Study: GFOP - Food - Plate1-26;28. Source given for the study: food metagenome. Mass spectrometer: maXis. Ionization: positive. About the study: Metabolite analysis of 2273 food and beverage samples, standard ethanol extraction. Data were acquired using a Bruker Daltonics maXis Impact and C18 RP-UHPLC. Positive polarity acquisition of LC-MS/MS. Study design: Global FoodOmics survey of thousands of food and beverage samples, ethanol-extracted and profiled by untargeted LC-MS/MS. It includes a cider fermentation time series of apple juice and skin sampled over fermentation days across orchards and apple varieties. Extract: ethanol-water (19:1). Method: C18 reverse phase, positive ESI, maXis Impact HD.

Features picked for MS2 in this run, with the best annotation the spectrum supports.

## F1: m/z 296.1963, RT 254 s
85.0294 13
114.0639 17
122.0731 14 C8H10O+•
137.0947 13
140.0818 23 C6H10N3O+
163.0729 16 C8H9N3O+•
168.0765 39 C7H10N3O2+
204.1491 98 C12H18N3+ (C3H8O3 lost)
205.1531 15
222.1603 19 C12H20N3O+ (C3H6O2 lost)
224.1392 15 C11H18N3O2+ (C4H8O lost)
232.1437 21 C13H18N3O+ (C2H8O2 lost)
250.1552 100 C13H20N3O2+ (C2H6O lost)
296.1966 27 C15H26N3O3+ (precursor)
Result: Best formula C15H25N3O3 as [M+H]+; not identified further.

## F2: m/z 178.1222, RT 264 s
118.0662 3
130.0637 4
133.1001 4
143.0841 4 C11H11+ (H2O + NH3 lost)
144.0793 13
145.0873 7
147.0668 6
148.0751 55 C9H10NO+ (C2H6 lost)
149.0778 4
160.1127 10
162.0909 100 C10H12NO+ (CH4 lost)
163.0978 75 C10H13NO+•
164.1035 5
178.1224 92 C11H16NO+ (precursor)
Result: Ion C11H16NO+, likely [M+H]+ of C11H15NO; structure open.

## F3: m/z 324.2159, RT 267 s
122.0583 9
123.0668 4
136.0753 4
149.0902 3
179.1309 12 C11H17NO+•
204.1381 4 C13H18NO+
206.1166 5 C12H16NO2+
260.1968 6
288.1952 30 C18H26NO2+ (2 H2O lost)
289.1972 5
306.2054 100 C18H28NO3+ (H2O lost)
307.2101 14
308.2138 3
324.2199 4
Result: Ion C18H30NO4+, likely [M+H]+ of C18H29NO4; structure open.

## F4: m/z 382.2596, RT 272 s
129.0704 1
179.1282 3 C8H19O4+
192.1386 2
262.2145 5 C17H28NO+
263.2174 1
272.1987 2
290.2118 56 C18H28NO2+ (C3H8O3 lost)
291.2148 9
292.2201 1
308.2216 11 C18H30NO3+ (C3H6O2 lost)
309.2269 2
364.2481 4 C21H34NO4+ (H2O lost)
365.2505 2
382.2598 100 C21H36NO5+ (precursor)
Result: Best ion formula, uncertain: C21H36NO5+.
Structure candidates for C21H35NO5 [M+H]+, most likely first: 2,3-dihydroxypropyl 4-(11-hydroxyundecylamino)benzoate, O=C(OCC(O)CO)c1ccc(NCCCCCCCCCCCO)cc1 (0.15); none of these (0.85)

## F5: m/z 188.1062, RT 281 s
130.0646 3
144.0806 11 C10H10N+ (C2H4O lost)
145.0879 100 C10H11N+•
146.0903 9
173.0826 15 C11H11NO+•
174.0878 2
188.1047 1 C12H14NO+ (precursor)
Result: Ion C12H14NO+, likely [M+H]+ of C12H13NO; structure open.

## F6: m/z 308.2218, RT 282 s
122.0595 4 C7H8NO+
123.0665 2
136.0753 6 C8H10NO+
137.0813 2
178.1220 2
179.1300 10 C11H17NO+•
180.1346 2
192.1384 4 C12H18NO+
262.2162 13 C17H28NO+ (CH2O2 lost)
263.2189 2
290.2110 72 C18H28NO2+ (H2O lost)
291.2148 13
292.2166 2
308.2216 100 C18H30NO3+ (precursor)
Result: Ion C18H30NO3+, likely [M+H]+ of C18H29NO3; structure open. Likely class: Pyridines and derivatives.

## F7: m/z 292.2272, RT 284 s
107.0724 3
120.0805 6 C8H10N+
121.0872 2
163.1358 7 C11H17N+•
176.1427 5 C12H18N+
190.1592 2
246.2216 13 C17H28N+ (CH2O2 lost)
247.2255 2
274.2158 54 C18H28NO+ (H2O lost)
275.2189 9
276.2229 2
277.2292 2
290.2111 3
292.2262 100 C18H30NO2+ (precursor)
Result: Ion C18H30NO2+, likely [M+H]+ of C18H29NO2; structure open.

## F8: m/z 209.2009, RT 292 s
95.0606 5 C5H7N2+
96.0676 5
105.0694 3 C8H9+
109.0767 4
139.1223 5 C8H15N2+ (C5H10 lost)
141.0695 3
152.1301 31
153.1305 3
155.0860 3
165.1380 11 C10H17N2+ (C3H8 lost)
209.2011 100 C13H25N2+ (precursor)
Result: Ion formula C13H25N2+; adduct and structure open.
Structure candidates for C13H24N2 [M+H]+, most likely first: 2,5-dipentyl-1H-imidazole, CCCCCc1cnc(CCCCC)[nH]1 (0.06); 4,5-dipentyl-1H-imidazole, CCCCCc1nc[nH]c1CCCCC (0.06); none of these (0.88)

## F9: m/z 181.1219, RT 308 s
79.0546 20 C6H7+
91.0539 36 C7H7+ (C4H10O2 lost)
93.0696 50 C7H9+ (C4H8O2 lost)
95.0855 20 C7H11+ (C4H6O2 lost)
105.0447 22
105.0696 64 C8H9+ (C3H8O2 lost)
107.0852 100 C8H11+ (C3H6O2 lost)
119.0848 37 C9H11+ (C2H6O2 lost)
121.0653 32 C8H9O+ (C3H8O lost)
121.1007 52 C9H13+ (C2H4O2 lost)
135.1156 96 C10H15+ (CH2O2 lost)
145.1003 41 C11H13+ (2 H2O lost)
163.1113 65 C11H15O+ (H2O lost)
181.1221 47 C11H17O2+ (precursor)
Result: Level 3: C11H16O2 | [M+H]+ | Dihydroactinidiolide or isomer | CC1(C)CCCC2(C)OC(=O)C=C12

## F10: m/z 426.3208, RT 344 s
145.1008 4
159.1156 4 C12H15+
199.1476 4
213.1629 9 C16H21+
227.1798 5 C17H23+
245.1542 7
247.1680 4
254.2018 3
259.1658 3
273.1855 3
337.2514 5 C24H33O+ (H11NO4 lost)
355.2632 100 C24H35O2+ (H9NO3 lost)
356.2679 24
373.2774 11
Result: cholic acid, CC(CCC(=O)O)C1CCC2C3C(O)CC4CC(O)CCC4(C)C3CC(O)C12C or a close isomer (C24H40O5, [M+NH4]+).
Structure candidates for C24H40O5 [M+NH4]+, most likely first: cholic acid, CC(CCC(=O)O)C1CCC2C3C(O)CC4CC(O)CCC4(C)C3CC(O)C12C (0.45); Muricholic acid, CC(CCC(=O)O)C1CCC2C3C(O)C(O)C4CC(O)CCC4(C)C3CCC12C (0.10); CC(CCC(=O)O)C1C(O)CC2C3C(O)CC4CCCCC4(C)C3CC(O)C21C (0.07); CC(CCC(=O)O)C1CC(O)C2C3CCC4CC(O)CCC4(C)C3C(O)CC12C (0.05); 1,3,12-Trihydroxycholan-24-oic acid, CC(CCC(=O)O)C1CCC2C3CCC4CC(O)CC(O)C4(C)C3CC(O)C12C (0.04); none of these (0.29)

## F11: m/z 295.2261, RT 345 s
81.0690 23 C6H9+
95.0859 31 C7H11+
107.0833 12
119.0845 19 C9H11+
121.0990 15
125.0968 12
129.0692 13 C10H9+
133.0981 21
137.0599 100 C8H9O2+
138.0612 11
145.1002 16 C11H13+
147.1172 20 C11H15+
151.1127 26
277.2169 22 C18H29O2+ (H2O lost)
Result: Ion formula C18H31O3+; adduct and structure open.

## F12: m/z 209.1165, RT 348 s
93.0334 11 C6H5O+
110.0353 16 C6H6O2+•
111.0434 5 C6H7O2+ (C6H10O lost)
119.0502 7
125.0579 27
131.0486 8 C9H7O+ (C3H10O2 lost)
133.0647 10 C9H9O+ (C3H8O2 lost)
151.0725 8
153.0549 100 C8H9O3+ (C4H8 lost)
154.0554 6
155.0644 5
163.0735 5
168.0785 36 C9H12O3+•
179.0708 9
Result: Ion C12H17O3+, likely [M+H]+ of C12H16O3; structure open.
Structure candidates for C12H16O3 [M+H]+, most likely first: Elemicin, C=CCc1cc(OC)c(OC)c(OC)c1 (0.55); gamma-Asarone, C=CCc1cc(OC)c(OC)cc1OC (0.20); none of these (0.25)

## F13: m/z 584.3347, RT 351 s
86.0963 3
104.1068 17 C5H14NO+
124.9987 3
184.0728 100 C5H15NO4P+
185.0757 7
258.1142 2
300.2899 2
523.2437 2
548.3107 3
549.3234 1
566.3244 28 C30H49NO7P+ (H2O lost)
567.3277 11
568.3329 2
584.3387 1 C30H51NO8P+ (precursor)
Result: Ion C30H51NO8P+, likely [M+H]+ of C30H50NO8P; structure open.

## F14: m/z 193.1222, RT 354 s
77.0388 14 C6H5+
79.0550 11
81.0702 19 C6H9+
91.0541 100 C7H7+
93.0700 26 C7H9+
95.0479 22 C6H7O+ (C6H10O lost)
105.0446 39
105.0686 37
119.0501 12
119.0856 16 C9H11+ (C3H6O2 lost)
135.0437 10 C8H7O2+ (C4H10 lost)
137.0596 34 C8H9O2+ (C4H8 lost)
138.0665 30 C8H10O2+•
147.1179 16
Result: Ion formula C12H17O2+; adduct and structure open. Possibly formed in the source.

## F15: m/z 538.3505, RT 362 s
86.0964 2
104.1064 21 C5H14NO+
105.1090 1
124.9999 4 C2H6O4P+
184.0730 100 C5H15NO4P+
185.0758 6
258.1101 4
337.2744 2
502.3304 4
520.3392 32 C26H51NO7P+ (H2O lost)
521.3437 10
522.3474 2
536.3361 2
538.3500 3 C26H53NO8P+ (precursor)
Result: [M+H]+ of LPC 18:1;O, C26H52NO8P.

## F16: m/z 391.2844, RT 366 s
131.0850 28 C10H11+
133.1009 33 C10H13+
145.1009 25 C11H13+
147.1174 31 C11H15+
159.1160 39 C12H15+
161.1324 31 C12H17+
165.1261 19 C11H17O+
173.1325 20 C13H17+
199.1476 19 C15H19+
213.1643 25 C16H21+
319.2407 25 C24H31+ (H8O4 lost)
337.2506 59 C24H33O+ (3 H2O lost)
355.2625 100 C24H35O2+ (2 H2O lost)
356.2680 31
Result: Ion formula C24H39O4+; adduct and structure open. Likely class: Steroids and steroid derivatives.

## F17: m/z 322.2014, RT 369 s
108.0439 6 C6H6NO+
164.1068 33 C10H14NO+
193.1066 7
206.1162 7 C12H16NO2+
220.1322 7 C13H18NO2+
258.1840 29 C17H24NO+ (CH2O2 + H2O lost)
259.1846 7
260.1962 9
276.1960 43 C17H26NO2+ (CH2O2 lost)
277.1994 7
286.1793 34 C18H24NO2+ (2 H2O lost)
304.1900 100 C18H26NO3+ (H2O lost)
305.1899 18
322.2000 32 C18H28NO4+ (precursor)
Result: Ion C18H28NO4+, likely [M+H]+ of C18H27NO4; structure open.

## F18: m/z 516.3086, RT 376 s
86.0970 3
104.1066 22 C5H14NO+
105.1094 2
124.9987 5 C2H6O4P+
184.0729 100 C5H15NO4P+
185.0755 6
258.1102 3
333.2395 1
455.2179 2
498.2997 4
499.3009 1
516.3089 18 C26H47NO7P+ (precursor)
Result: Level 3: LPC 18:4 | C26H46NO7P | [M+H]+.

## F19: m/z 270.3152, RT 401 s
133.1005 1
156.1747 4 C10H22N+
158.1898 36 C10H24N+
159.1141 1
159.1936 3
270.3158 100 C18H40N+ (precursor)
Result: Ion formula C18H40N+; adduct and structure open. Likely class: Organonitrogen compounds.

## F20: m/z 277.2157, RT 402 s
79.0539 37 C6H7+
81.0699 23 C6H9+
91.0533 43 C7H7+
93.0697 100 C7H9+
95.0499 19
95.0846 28 C7H11+
105.0437 33
105.0688 30 C8H9+
107.0854 59 C8H11+
119.0844 23 C9H11+
121.1008 50 C9H13+
133.0996 34
135.1173 42 C10H15+
149.1316 23 C11H17+
Result: Ion formula C18H29O2+; adduct and structure open.

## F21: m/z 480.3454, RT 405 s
86.0970 5 C5H12N+
104.1068 54 C5H14NO+
105.1114 5
109.1009 2
123.1143 2
124.9996 16 C2H6O4P+
184.0728 100 C5H15NO4P+
185.0756 7
299.2587 4 C18H35O3+
306.2746 4
337.2725 9 C21H37O3+
338.2794 2
464.3206 2
480.3433 35 C24H51NO6P+ (precursor)
Result: Ion C24H51NO6P+, likely [M+H]+ of C24H50NO6P; structure open. Likely class: Glycerophospholipids.

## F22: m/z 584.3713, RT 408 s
86.0969 10 C5H12N+
104.1069 53 C5H14NO+
121.1031 3
125.0003 10 C2H6O4P+
159.1137 3
184.0729 100 C5H15NO4P+
185.0746 4
289.1799 4 C18H25O3+
291.1989 6
317.2128 5
320.2573 4
581.3620 5
582.3641 3
584.3713 53
Result: LPC 23:5, C31H54NO7P, [M+H]+; lysophosphatidylcholine by its class-specific fragments.

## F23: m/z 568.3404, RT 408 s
86.0963 3
104.1067 20 C5H14NO+
105.1096 1
124.9993 6 C2H6O4P+
184.0729 100 C5H15NO4P+
185.0761 6
258.1104 3
385.2737 1
550.3282 4 C30H49NO6P+ (H2O lost)
551.3334 2
568.3395 26 C30H51NO7P+ (precursor)
Result: Lipid: LPC 22:6 (C30H50NO7P, [M+H]+).

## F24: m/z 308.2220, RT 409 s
122.0596 4 C7H8NO+
125.0978 5
135.0802 4
138.1281 6 C9H16N+
164.1061 100 C10H14NO+
165.1098 11
178.1201 6
179.1280 4
192.1383 100 C12H18NO+
193.1408 16
262.2138 10
288.1904 5
290.2112 23 C18H28NO2+ (H2O lost)
291.2149 6
Result: Ion formula C18H30NO3+; adduct and structure open.

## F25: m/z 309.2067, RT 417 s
107.0842 2
123.0445 4
135.0797 2
164.1072 2
165.0907 100 C10H13O2+
166.0957 11
179.1088 5
181.1193 3
193.1222 27 C12H17O2+
194.1240 2
245.1902 4
261.2048 2
263.1974 6
291.1976 3
Result: Ion C18H29O4+, likely [M+H]+ of C18H28O4; structure open.

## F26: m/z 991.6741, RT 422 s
104.1067 8 C5H14NO+
184.0728 16 C5H15NO4P+
478.3298 4
479.3308 1
496.3399 100
497.3434 27
498.3461 5
518.3198 2
599.4391 1
991.6724 17 C48H101N2O14P2+ (precursor)
Result: Ion formula C48H101N2O14P2+; adduct and structure open.

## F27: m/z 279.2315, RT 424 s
67.0544 23 C5H7+
79.0532 11 C6H7+
81.0699 67 C6H9+
93.0706 27
95.0853 100 C7H11+
107.0849 19 C8H11+
109.1009 40 C8H13+
121.1006 14 C9H13+
131.0846 22 C10H11+
135.1156 14 C10H15+
137.1319 13 C10H17+
149.1308 13
173.1318 9
279.2326 10 C18H31O2+ (precursor)
Result: Ion formula C18H31O2+; adduct and structure open. Likely class: Fatty Acyls.

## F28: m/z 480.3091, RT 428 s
97.1008 3
98.9819 5
104.1077 7
124.9976 4
155.0095 5 C3H8O5P+
173.0227 3
184.0733 6 C5H15NO4P+
216.0620 4
265.2522 4 C18H33O+
308.2937 24 C20H38NO+
313.2714 5 C19H37O3+
339.2883 100 C21H39O3+
340.2930 26
478.3287 4
Result: Ion formula C23H47NO7P+; adduct and structure open.

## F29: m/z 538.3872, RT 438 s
86.0963 7 C5H12N+
104.1067 83 C5H14NO+
105.1101 4
109.1007 2
124.9987 17 C2H6O4P+
181.0296 4
184.0726 87 C5H15NO4P+
185.0779 3
199.0392 2
240.1026 2
242.2833 7 C16H36N+
243.2929 2
536.3558 2
538.3876 100 C27H57NO7P+ (precursor)
Result: LPC 19:0, C27H56NO7P, [M+H]+; lysophosphatidylcholine by its class-specific fragments.

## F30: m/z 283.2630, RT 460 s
81.0698 34 C6H9+
83.0849 46 C6H11+
93.0694 55 C7H9+
95.0856 64 C7H11+
97.0649 42 C6H9O+
97.1012 47 C7H13+
107.0853 70 C8H11+
109.1009 34 C8H13+
121.1006 82 C9H13+
125.0953 27 C8H13O+
135.1168 100 C10H15+
139.1115 29 C9H15O+
149.1317 62 C11H17+
163.1472 40
Result: Ion formula C18H35O2+; adduct and structure open.

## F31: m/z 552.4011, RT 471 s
86.0955 3
104.1070 20 C5H14NO+
124.9998 4
184.0730 100 C5H15NO4P+
185.0761 7
258.1095 6 C8H21NO6P+
321.2426 1
367.3201 1
369.3366 3
532.3763 3
534.3902 3
535.3940 1
550.3867 15
552.4026 24 C28H59NO7P+ (precursor)
Result: Fragments are those of a lysophosphatidylcholine. Mass fits LPC 20:0, C28H58NO7P, as [M+H]+.

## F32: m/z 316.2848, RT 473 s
81.0692 14 C6H9+
95.0851 23 C7H11+
107.0872 15
109.0996 16
121.1033 11
123.1156 28 C9H15+
141.1268 100 C9H17O+
147.1158 12 C11H15+
151.1493 10
161.1311 11 C12H17+
235.2435 15
245.2276 11
253.2530 26 C17H33O+ (CH5NO2 lost)
299.2542 11
Result: Ion C18H38NO3+, likely [M+NH4]+ of C18H34O3; structure open.
Structure candidates for C18H34O3 [M+NH4]+, most likely first: 10-Oxooctadecanoic acid, CCCCCCCCC(=O)CCCCCCCCC(=O)O (0.48); 9-Oxooctadecanoic acid, CCCCCCCCCC(=O)CCCCCCCC(=O)O (0.03); none of these (0.49)

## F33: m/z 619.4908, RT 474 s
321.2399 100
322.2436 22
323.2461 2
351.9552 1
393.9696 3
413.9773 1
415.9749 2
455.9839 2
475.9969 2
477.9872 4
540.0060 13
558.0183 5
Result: Ion formula C36H68NaO6+; adduct and structure open.
